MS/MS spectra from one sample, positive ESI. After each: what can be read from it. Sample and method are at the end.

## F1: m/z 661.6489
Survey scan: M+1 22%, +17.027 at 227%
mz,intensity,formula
71.0854,31,C5H11+
81.0697,23,C6H9+
83.0854,65,C6H11+
85.1010,31,C6H13+
95.0854,28,C7H11+
97.1009,100,C7H13+
111.1166,60,C8H15+
121.1009,24,C9H13+
125.1322,24,C9H17+
135.1165,26,C10H15+
247.2418,32,C18H31+
265.2529,50,C18H33O+
495.2661,43,
551.3289,28,
Identity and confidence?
Composition C44H85O3+; not identified further. Another ion of the same compound would help confirm this. (p = 0.95). Elutes at 1214 s. CE 30.

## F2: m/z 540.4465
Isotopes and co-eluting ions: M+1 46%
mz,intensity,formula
61.0326,16,
88.1121,35,
89.0594,88,
102.1275,23,
133.0855,100,
311.2931,14,
327.2016,27,C14H31O8+
Identity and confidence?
Composition C28H62NO8+; not identified further. Class: Organooxygen compounds. (p = 0.98). Elutes at 1214 s. CE 30.

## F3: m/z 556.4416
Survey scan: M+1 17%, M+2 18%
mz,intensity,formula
88.1121,35,
89.0595,83,C4H9O2+
89.8910,14,
94.0489,14,
102.1280,14,
130.9258,13,
133.0854,100,C6H13O3+
177.1117,29,C8H17O4+
371.2280,31,
What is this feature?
Composition C28H62NO9+; not identified further. Class: Organooxygen compounds. (p = 1.00). Elutes at 1215 s. CE 30.

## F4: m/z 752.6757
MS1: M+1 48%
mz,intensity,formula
81.0698,34,C6H9+
83.0854,27,C6H11+
88.1118,100,
95.0854,59,C7H11+
109.1009,38,C8H13+
123.1163,32,C9H15+
465.3918,45,C29H53O4+
467.4094,67,C29H55O4+
493.4267,71,
495.4408,35,C31H59O4+
507.4430,64,
509.4538,42,
521.4584,37,
535.4718,45,C34H63O4+
Which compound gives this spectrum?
Composition C46H90NO6+; not identified further. Class: Glycerolipids. (p = 1.00). Elutes at 1215 s. CE 30.

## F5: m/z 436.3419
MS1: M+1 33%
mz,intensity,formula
63.0827,10,
71.0854,18,C5H11+
88.1120,20,
149.0233,100,C8H5O3+
167.0346,23,
Best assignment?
Composition C26H46NO4+; not identified further. Class: Benzene and substituted derivatives. (p = 1.00). Elutes at 1215 s. CE 30.

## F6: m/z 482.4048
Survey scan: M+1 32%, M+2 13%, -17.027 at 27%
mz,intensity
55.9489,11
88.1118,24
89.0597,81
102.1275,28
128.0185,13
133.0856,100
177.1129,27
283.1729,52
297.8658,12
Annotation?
Composition C25H56NO7+; not identified further. Class: Organooxygen compounds. (p = 0.98). Elutes at 1215 s. CE 30.

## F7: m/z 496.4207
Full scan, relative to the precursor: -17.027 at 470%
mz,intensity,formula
54.9615,21,
88.1120,40,
89.0595,100,
133.0855,83,
177.1119,17,
283.1748,63,C12H27O7+
Annotation?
Composition C26H58NO7+; not identified further. (p = 0.92). Elutes at 1215 s. CE 30.

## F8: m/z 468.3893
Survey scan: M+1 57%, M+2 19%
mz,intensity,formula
88.1120,49,
89.0597,100,
102.1277,23,
133.0859,80,
177.1104,37,
283.1752,53,C12H27O7+ (C12H27N lost)
Identity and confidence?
Composition C24H54NO7+; not identified further. Class: Organooxygen compounds. (p = 0.93). Elutes at 1216 s. CE 30.

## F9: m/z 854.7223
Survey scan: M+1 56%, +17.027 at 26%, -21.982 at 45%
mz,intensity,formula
91.0539,42,C7H7+
93.0696,40,C7H9+
95.0853,97,C7H11+
97.1009,39,C7H13+
109.1009,57,C8H13+
119.0853,49,C9H11+
121.1009,79,C9H13+
131.0853,45,C10H11+
133.1009,44,C10H13+
135.1168,49,C10H15+
533.4566,54,C34H61O4+
535.4716,100,C34H63O4+
561.4881,53,C36H65O4+
569.4554,59,C37H61O4+
What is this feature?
[M+NH4]+ of TG 51:6, C54H92O6 (rule-based lipid annotation). Elutes at 1216 s. CE 30.

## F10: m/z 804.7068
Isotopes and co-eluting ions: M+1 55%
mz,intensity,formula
95.0852,38,C7H11+
97.1010,18,C7H13+
109.1009,30,C8H13+
121.1009,29,C9H13+
123.1165,21,C9H15+
135.1166,28,C10H15+
237.2212,16,C16H29O+
311.2578,15,C19H35O3+
505.4249,26,C32H57O4+
519.4401,21,C33H59O4+
533.4560,100,C34H61O4+
545.4559,23,C35H61O4+
547.4717,82,C35H63O4+
561.4874,50,C36H65O4+
What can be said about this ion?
triacylglycerol; TG 47:3; C50H90O6; [M+NH4]+. Only the total of carbons and double bonds is known. Elutes at 1217 s. CE 30.

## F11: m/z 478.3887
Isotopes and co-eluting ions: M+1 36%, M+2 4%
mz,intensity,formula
88.1119,100,C5H14N+
Identity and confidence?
Composition C29H52NO4+; not identified further. Class: Steroids and steroid derivatives. (p = 0.93). Elutes at 1217 s. CE 30.

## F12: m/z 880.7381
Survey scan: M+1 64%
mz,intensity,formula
93.0695,64,C7H9+
95.0852,100,C7H11+
107.0854,54,C8H11+
109.1009,67,C8H13+
119.0851,52,C9H11+
121.1011,61,C9H13+
123.1169,40,C9H15+
133.1011,60,C10H13+
135.1167,54,C10H15+
161.1327,41,C12H17+
562.4922,77,
563.4942,58,
587.4954,46,
589.5118,46,
What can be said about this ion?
Ion formula probably C56H98NO6+. Elutes at 1217 s. CE 30.

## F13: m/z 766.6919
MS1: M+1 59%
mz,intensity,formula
81.0697,17,C6H9+
83.0854,14,C6H11+
95.0853,23,C7H11+
102.1274,14,
109.1010,18,C8H13+
123.1165,16,C9H15+
467.4084,27,C29H55O4+
479.4085,21,C30H55O4+
495.4408,16,C31H59O4+
507.4404,100,C32H59O4+
523.4715,47,C33H63O4+
535.4719,23,C34H63O4+
563.5037,13,C36H67O4+
591.5342,15,C38H71O4+ (C9H21NO2 lost)
Which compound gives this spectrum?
Composition C47H92NO6+; not identified further. Class: Glycerolipids. (p = 1.00). Elutes at 1217 s. CE 30.

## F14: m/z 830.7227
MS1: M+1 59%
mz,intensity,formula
95.0852,70,C7H11+
97.1009,27,C7H13+
109.1009,51,C8H13+
121.1010,35,C9H13+
123.1165,30,C9H15+
135.1167,38,C10H15+
531.4402,43,C34H59O4+
533.4565,81,C34H61O4+
535.4708,65,C34H63O4+
547.4730,30,
559.4713,81,C36H63O4+
561.4865,64,C36H65O4+
571.4716,100,C37H63O4+
587.5036,49,C38H67O4+
What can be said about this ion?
Lipid: TG 49:4 (C52H92O6, [M+NH4]+). Elutes at 1217 s. CE 30.

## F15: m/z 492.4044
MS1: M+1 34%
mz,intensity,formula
88.1119,7,C5H14N+
102.1275,100,C6H16N+
Identity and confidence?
Ion formula probably C30H54NO4+. (p = 0.65). Elutes at 1217 s. CE 30.

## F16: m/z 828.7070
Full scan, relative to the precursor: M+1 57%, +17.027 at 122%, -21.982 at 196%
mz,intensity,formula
93.0699,63,C7H9+
95.0854,96,C7H11+
102.1277,44,
109.1012,58,C8H13+
119.0858,51,C9H11+
121.1013,61,C9H13+
131.0856,51,C10H11+
133.1013,39,C10H13+
145.1011,43,C11H13+
159.1167,36,C12H15+
509.4548,100,C32H61O4+
535.4744,55,C37H61NO+•
543.4409,76,C35H59O4+
561.4872,84,C36H65O4+
Best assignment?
Composition C52H94NO6+; not identified further. Class: Glycerolipids. (p = 1.00). Elutes at 1217 s. CE 30.

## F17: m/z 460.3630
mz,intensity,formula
88.1118,100,
102.1277,71,
119.0855,33,C9H11+
159.0653,69,C7H11O4+
325.3358,15,
383.3167,60,
What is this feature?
Composition C25H50NO6+; not identified further. (p = 0.96). Elutes at 1217 s. CE 30.

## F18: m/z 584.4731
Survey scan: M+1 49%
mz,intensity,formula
88.1119,46,
89.0594,100,C4H9O2+
89.0916,16,
133.0857,96,C6H13O3+
177.1124,25,C8H17O4+
248.2353,17,
371.2289,23,
Annotation?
Composition C30H66NO9+; not identified further. Class: Organooxygen compounds. (p = 0.97). Elutes at 1217 s. CE 30.

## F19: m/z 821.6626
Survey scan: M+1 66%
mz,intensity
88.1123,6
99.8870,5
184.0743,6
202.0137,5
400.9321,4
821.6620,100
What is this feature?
No annotation. Elutes at 1217 s. CE 30.

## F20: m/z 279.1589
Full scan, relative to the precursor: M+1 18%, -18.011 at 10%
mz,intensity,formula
60.9313,7,
82.0818,7,
141.0054,7,
149.0233,100,C8H5O3+ (C8H18O lost)
What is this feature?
Composition C16H23O4+; not identified further. Class: Benzene and substituted derivatives. (p = 0.91). Elutes at 1218 s. CE 30.
Possible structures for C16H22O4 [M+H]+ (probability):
Dibutyl phthalate, CCCCOC(=O)c1ccccc1C(=O)OCCCC, p=26%
Octyl hydrogen phthalate, CCCCCCCCOC(=O)c1ccccc1C(=O)O, p=5%
Diisobutyl phthalate, CC(C)COC(=O)c1ccccc1C(=O)OCC(C)C, p=4%
none of these, p=65%

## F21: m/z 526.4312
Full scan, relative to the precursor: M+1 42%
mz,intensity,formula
88.1120,18,
89.0595,93,
102.1275,9,
133.0857,100,
177.1124,19,
327.2013,27,C14H31O8+ (C13H29N lost)
What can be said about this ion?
C27H60NO8+; most likely C27H56O8 as [M+NH4]+. No structure assigned. Class: Organooxygen compounds. (p = 0.97). Elutes at 1218 s. CE 30.
Possible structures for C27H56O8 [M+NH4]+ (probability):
CCCCCCCCCCCCCOCCOCCOCCOCCOCCOCCOCCO, p=19%
CCCCCCCCCCCC(C)OCCOCCOCCOCCOCCOCCOCCO (in silico), p=10%
none of these, p=71%

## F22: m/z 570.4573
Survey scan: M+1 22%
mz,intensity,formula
88.1117,18,
89.0595,99,C4H9O2+
133.0855,100,C6H13O3+
177.1124,30,C8H17O4+
338.0507,7,
371.2280,20,
Annotation?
C29H64NO9+; most likely C29H60O9 as [M+NH4]+. No structure assigned. Class: Organooxygen compounds. (p = 0.95). Elutes at 1218 s. CE 30.
Possible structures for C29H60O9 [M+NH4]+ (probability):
CCCCCCCCCCCC(C)OCCOCCOCCOCCOCCOCCOCCOCCO, p=26%
CCCCCCCCCCCCCOCCOCCOCCOCCOCCOCCOCCOCCO, p=14%
CCCCCCCCCCC(CC)OCCOCCOCCOCCOCCOCCOCCOCCO (in silico), p=4%
CCCCCCC(CCCCCC)OCCOCCOCCOCCOCCOCCOCCOCCO (in silico), p=3%
none of these, p=53%

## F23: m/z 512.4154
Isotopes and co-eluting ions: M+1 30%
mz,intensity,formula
88.1120,32,
89.0595,82,C4H9O2+
102.1276,15,
132.9354,13,
133.0854,100,C6H13O3+
177.1122,26,C8H17O4+
256.2650,18,
327.2017,26,C14H31O8+ (C12H27N lost)
489.3567,15,
What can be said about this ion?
Composition C26H58NO8+; not identified further. Class: Organooxygen compounds. (p = 0.99). Elutes at 1219 s. CE 30.

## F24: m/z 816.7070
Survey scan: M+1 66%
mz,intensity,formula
95.0854,65,C7H11+
97.1011,25,C7H13+
109.1010,37,C8H13+
121.1011,48,C9H13+
123.1167,27,C9H15+
135.1167,49,C10H15+
149.1324,24,C11H17+
325.2736,38,C20H37O3+
531.4414,100,
547.4722,68,C35H63O4+
549.4899,30,
559.4724,82,C36H63O4+
575.5035,42,C37H67O4+
587.5035,37,C38H67O4+
Best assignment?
[M+NH4]+ of TG 48:4, C51H90O6 (rule-based lipid annotation). Sum composition; the individual chains are not resolved. Elutes at 1220 s. CE 30.

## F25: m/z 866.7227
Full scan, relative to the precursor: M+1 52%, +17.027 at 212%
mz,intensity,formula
95.0854,44,C7H11+
109.1011,26,C8H13+
121.1008,29,C9H13+
123.1164,21,C9H15+
131.0859,30,C10H11+
135.1166,29,C10H15+
145.1021,24,
161.1326,18,C12H17+
173.1324,25,C13H17+
201.1636,23,C15H21+
325.2739,57,C20H37O3+
547.4715,46,C35H63O4+
575.5048,100,C40H65NO+•
581.4588,40,
Annotation?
Composition C55H96NO6+; not identified further. Class: Glycerolipids. (p = 0.98). Elutes at 1220 s. CE 30.

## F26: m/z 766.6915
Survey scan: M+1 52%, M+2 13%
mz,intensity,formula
81.0698,24,C6H9+
95.0852,30,C7H11+
97.1008,17,C7H13+
102.1274,46,
109.1009,23,C8H13+
123.1163,18,C9H15+
467.4081,24,C29H55O4+
479.4086,20,C30H55O4+
495.4401,26,C31H59O4+
507.4406,100,C32H59O4+
521.4534,21,
523.4718,43,C33H63O4+
535.4727,37,C34H63O4+
563.5038,16,C36H67O4+
Which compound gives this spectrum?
Composition C47H92NO6+; not identified further. Class: Glycerolipids. (p = 1.00). Elutes at 1220 s. CE 30.

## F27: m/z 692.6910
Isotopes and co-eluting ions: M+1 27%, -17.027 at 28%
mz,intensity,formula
81.0704,51,C6H9+
83.0856,67,C6H11+
88.1120,81,
95.0860,46,C7H11+
97.1010,61,C7H13+
102.1278,58,
109.1011,100,C8H13+
111.1164,62,C8H15+
123.1172,58,C9H15+
Best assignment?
Ion formula probably C45H90NO3+. (p = 0.71). Elutes at 1220 s. CE 30.

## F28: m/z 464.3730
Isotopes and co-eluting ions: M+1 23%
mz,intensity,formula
74.0962,100,C4H12N+
88.1116,50,C5H14N+
102.1277,25,C6H16N+
174.7946,7,
270.2953,7,
Best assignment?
Composition C28H50NO4+; not identified further. (p = 0.98). Elutes at 1220 s. CE 30.

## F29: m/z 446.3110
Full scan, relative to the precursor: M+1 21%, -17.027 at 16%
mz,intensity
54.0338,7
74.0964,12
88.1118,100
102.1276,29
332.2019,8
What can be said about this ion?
Precursor ion composition C23H44NO7+; no structure assigned. Elutes at 1220 s. CE 30.

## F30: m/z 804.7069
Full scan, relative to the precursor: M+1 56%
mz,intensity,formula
95.0854,65,C7H11+
97.1011,29,C7H13+
109.1008,49,C8H13+
121.1009,54,C9H13+
135.1167,50,C10H15+
520.4442,77,
521.4469,64,
534.4600,64,
535.4637,58,
548.4758,51,
549.4789,48,
561.4855,43,C36H65O4+
562.4909,100,
563.4944,78,
Identity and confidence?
[M+NH4]+ of TG 47:3, C50H90O6 (rule-based lipid annotation). Only the total of carbons and double bonds is known. Elutes at 1221 s. CE 30.

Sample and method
Species: Caenorhabditis elegans
MS platform: Thermo Orbitrap ID-X Tribrid
Material: whole worms (day 1 adults)
Time: day 1 adult
Genotype: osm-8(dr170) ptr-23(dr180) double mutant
Method: positive mode lipidomics, C18
Medium: NGM plates with OP50, 51 mM NaCl
This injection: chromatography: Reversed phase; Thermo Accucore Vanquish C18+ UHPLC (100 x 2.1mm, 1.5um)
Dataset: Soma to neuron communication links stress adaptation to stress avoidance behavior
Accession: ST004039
